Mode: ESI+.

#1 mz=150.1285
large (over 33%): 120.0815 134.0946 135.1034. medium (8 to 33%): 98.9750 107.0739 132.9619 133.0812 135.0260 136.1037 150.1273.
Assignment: Ion formula C10H16N+; adduct and structure open. Likely class: Pyridines and derivatives. Estimated probability 1.00. Observed at 163 s.
Peak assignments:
  150.1273: precursor
  134.0946: C9H12N+ (CH4 lost)
  120.0815: C8H10N+ (C2H6 lost)

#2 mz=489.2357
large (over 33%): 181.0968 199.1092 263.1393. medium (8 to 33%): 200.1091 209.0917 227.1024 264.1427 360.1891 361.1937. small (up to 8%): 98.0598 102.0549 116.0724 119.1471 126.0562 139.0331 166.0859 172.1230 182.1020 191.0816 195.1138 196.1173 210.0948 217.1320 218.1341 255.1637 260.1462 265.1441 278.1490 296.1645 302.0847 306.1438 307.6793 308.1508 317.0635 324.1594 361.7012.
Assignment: Ion C24H33N4O7+, likely [M+H]+ of C24H32N4O7; structure open. Likely class: Polypeptides. Estimated probability 0.97. Observed at 191 s.
Ranked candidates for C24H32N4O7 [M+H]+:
  NC(CCC(=O)O)C(=O)N1CCCC1C(=O)N1CCCC1C(=O)NC(Cc1ccccc1)C(=O)O (in silico) 0.16
  none of these 0.84
Peak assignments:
  360.1891: C19H26N3O4+
  324.1594: C20H22NO3+
  278.1490: C14H20N3O3+
  260.1462: C12H22NO5+
  227.1024: C10H15N2O4+
  209.0917: C10H13N2O3+
  195.1138: C10H15N2O2+
  181.0968: C9H13N2O2+
  166.0859: C9H12NO2+
  102.0549: C4H8NO2+

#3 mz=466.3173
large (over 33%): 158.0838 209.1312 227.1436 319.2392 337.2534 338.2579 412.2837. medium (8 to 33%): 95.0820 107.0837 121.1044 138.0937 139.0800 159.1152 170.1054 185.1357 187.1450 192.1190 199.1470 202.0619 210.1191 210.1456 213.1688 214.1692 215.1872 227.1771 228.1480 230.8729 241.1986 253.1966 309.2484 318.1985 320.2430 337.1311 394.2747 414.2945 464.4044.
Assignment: Ion formula C26H44NO6+; adduct and structure open. Likely class: Steroids and steroid derivatives. Estimated probability 0.98. Observed at 280 s.
Peak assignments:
  412.2837: C26H38NO3+ (3 H2O lost)
  394.2747: C26H36NO2+ (H8O4 lost)
  320.2430: C16H34NO5+
  319.2392: C24H31+
  253.1966: C19H25+
  227.1771: C17H23+
  227.1436: C16H19O+
  209.1312: C16H17+
  199.1470: C15H19+
  159.1152: C12H15+
  107.0837: C8H11+

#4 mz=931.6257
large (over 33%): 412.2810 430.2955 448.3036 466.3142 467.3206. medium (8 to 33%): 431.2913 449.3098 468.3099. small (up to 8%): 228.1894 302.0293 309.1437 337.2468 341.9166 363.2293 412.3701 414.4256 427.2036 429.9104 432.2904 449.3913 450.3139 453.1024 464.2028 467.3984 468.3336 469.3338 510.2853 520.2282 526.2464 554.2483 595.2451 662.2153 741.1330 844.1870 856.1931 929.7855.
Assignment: Ion formula C52H87N2O12+; adduct and structure open. Likely class: Steroids and steroid derivatives. Estimated probability 1.00. Observed at 282 s.
Peak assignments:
  595.2451: C28H39N2O12+
  468.3336: C26H46NO6+
  430.2955: C26H40NO4+
  412.2810: C26H38NO3+
  337.2468: C19H33N2O3+
  309.1437: C15H21N2O5+
  302.0293: C14H8NO7+

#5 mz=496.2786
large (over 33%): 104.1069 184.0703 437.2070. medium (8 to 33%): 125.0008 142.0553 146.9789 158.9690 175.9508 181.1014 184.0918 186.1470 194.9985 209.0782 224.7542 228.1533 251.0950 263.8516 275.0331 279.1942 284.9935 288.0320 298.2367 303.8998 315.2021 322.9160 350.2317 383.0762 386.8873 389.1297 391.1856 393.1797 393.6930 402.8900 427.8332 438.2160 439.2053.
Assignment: Ion formula C24H44NNaO6P+; adduct and structure open. Another ion of the same compound would help confirm this. Estimated probability 0.94. Observed at 321 s.
Peak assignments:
  437.2070: C21H35NaO6P+ (C3H9N lost)
  393.1797: C19H31NaO5P+
  186.1470: C10H20NO2+
  184.0918: C7H15NNaO3+
  181.1014: C14H13+
  104.1069: C5H14NO+

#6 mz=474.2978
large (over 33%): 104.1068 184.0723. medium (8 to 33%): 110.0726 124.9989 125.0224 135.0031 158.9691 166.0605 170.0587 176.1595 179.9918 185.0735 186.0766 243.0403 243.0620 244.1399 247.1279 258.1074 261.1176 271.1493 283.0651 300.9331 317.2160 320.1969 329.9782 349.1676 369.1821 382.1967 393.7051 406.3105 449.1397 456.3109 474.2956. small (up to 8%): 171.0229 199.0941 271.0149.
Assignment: Ion formula C24H45NO6P+; adduct and structure open. Likely class: Glycerophospholipids. Estimated probability 0.96. Observed at 322 s.
Peak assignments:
  474.2956: precursor
  320.1969: C15H31NO4P+
  258.1074: C8H21NO6P+
  243.0403: C10H12O5P+
  184.0723: C5H15NO4P+
  166.0605: C5H13NO3P+
  125.0224: C6H5O3+
  124.9989: C2H6O4P+
  104.1068: C5H14NO+

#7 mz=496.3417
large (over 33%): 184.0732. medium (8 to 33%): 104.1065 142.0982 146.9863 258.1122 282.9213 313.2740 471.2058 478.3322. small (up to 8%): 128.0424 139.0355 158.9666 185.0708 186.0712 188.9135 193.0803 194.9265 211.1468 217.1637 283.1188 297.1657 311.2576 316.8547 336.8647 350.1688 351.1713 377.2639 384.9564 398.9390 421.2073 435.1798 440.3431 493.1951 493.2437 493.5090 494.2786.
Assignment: Ion formula C24H51NO7P+; adduct and structure open. Likely class: Glycerophospholipids. Estimated probability 0.98. Observed at 357 s.
Peak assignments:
  478.3322: C24H49NO6P+ (H2O lost)
  377.2639: C23H37O4+
  313.2740: C19H37O3+
  311.2576: C19H35O3+
  158.9666: CH4O7P+
  104.1065: C5H14NO+

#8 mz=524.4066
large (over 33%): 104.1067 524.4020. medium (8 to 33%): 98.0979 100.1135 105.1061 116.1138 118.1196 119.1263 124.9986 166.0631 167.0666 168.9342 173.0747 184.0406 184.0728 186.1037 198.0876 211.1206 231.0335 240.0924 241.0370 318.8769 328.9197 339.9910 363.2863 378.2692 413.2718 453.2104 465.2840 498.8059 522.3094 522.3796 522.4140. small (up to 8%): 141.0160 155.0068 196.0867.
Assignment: Ion formula C27H59NO6P+; adduct and structure open. Estimated probability 0.94. Observed at 426 s.
Peak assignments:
  524.4020: precursor
  198.0876: C6H17NO4P+
  184.0728: C5H15NO4P+
  124.9986: C2H6O4P+
  104.1067: C5H14NO+
  100.1135: C6H14N+
  98.0979: C6H12N+

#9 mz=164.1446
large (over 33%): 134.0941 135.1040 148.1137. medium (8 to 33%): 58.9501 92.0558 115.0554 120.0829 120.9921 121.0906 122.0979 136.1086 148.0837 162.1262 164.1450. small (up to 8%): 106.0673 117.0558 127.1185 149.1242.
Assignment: Ion C11H18N+, likely [M+H]+ of C11H17N; structure open. Estimated probability 0.94. Observed at 566 s.
Peak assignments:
  134.0941: C9H12N+ (C2H6 lost)
  122.0979: C8H12N+ (C3H6 lost)

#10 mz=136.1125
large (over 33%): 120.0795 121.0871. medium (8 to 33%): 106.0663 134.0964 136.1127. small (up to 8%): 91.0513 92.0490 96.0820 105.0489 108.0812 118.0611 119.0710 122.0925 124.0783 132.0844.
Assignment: Ion formula C9H14N+; adduct and structure open. Likely class: Pyridines and derivatives. Estimated probability 1.00. Observed at 584 s.
Peak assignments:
  136.1127: precursor
  120.0795: C8H10N+ (CH4 lost)
  108.0812: C7H10N+ (C2H4 lost)
  106.0663: C7H8N+ (C2H6 lost)
  92.0490: C6H6N+ (C3H8 lost)

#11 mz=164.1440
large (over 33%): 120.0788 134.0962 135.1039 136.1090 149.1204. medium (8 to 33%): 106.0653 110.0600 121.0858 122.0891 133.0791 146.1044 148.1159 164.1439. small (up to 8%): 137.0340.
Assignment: Ion C11H18N+, likely [M+H]+ of C11H17N; structure open. Estimated probability 0.94. Observed at 597 s.
Peak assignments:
  164.1439: precursor
  134.0962: C9H12N+ (C2H6 lost)
  120.0788: C8H10N+ (C3H8 lost)
  106.0653: C7H8N+ (C4H10 lost)

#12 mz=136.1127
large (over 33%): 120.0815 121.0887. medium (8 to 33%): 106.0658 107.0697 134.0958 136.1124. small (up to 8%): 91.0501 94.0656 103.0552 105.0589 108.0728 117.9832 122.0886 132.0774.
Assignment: Ion formula C9H14N+; adduct and structure open. Estimated probability 1.00. Observed at 618 s.
Peak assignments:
  136.1124: precursor
  120.0815: C8H10N+ (CH4 lost)
  106.0658: C7H8N+ (C2H6 lost)

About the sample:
Study organism: Scleractinia
MS platform: maXis
Preparation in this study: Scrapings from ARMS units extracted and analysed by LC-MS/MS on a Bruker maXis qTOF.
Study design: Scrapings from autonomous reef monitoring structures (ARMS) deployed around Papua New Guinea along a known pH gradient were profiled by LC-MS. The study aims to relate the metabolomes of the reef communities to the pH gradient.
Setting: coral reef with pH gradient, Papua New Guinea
Method: maXis qTOF LC-MS
Material: ARMS unit scrapings
Title: Papua New Guinea pH gradient ARMS
MassIVE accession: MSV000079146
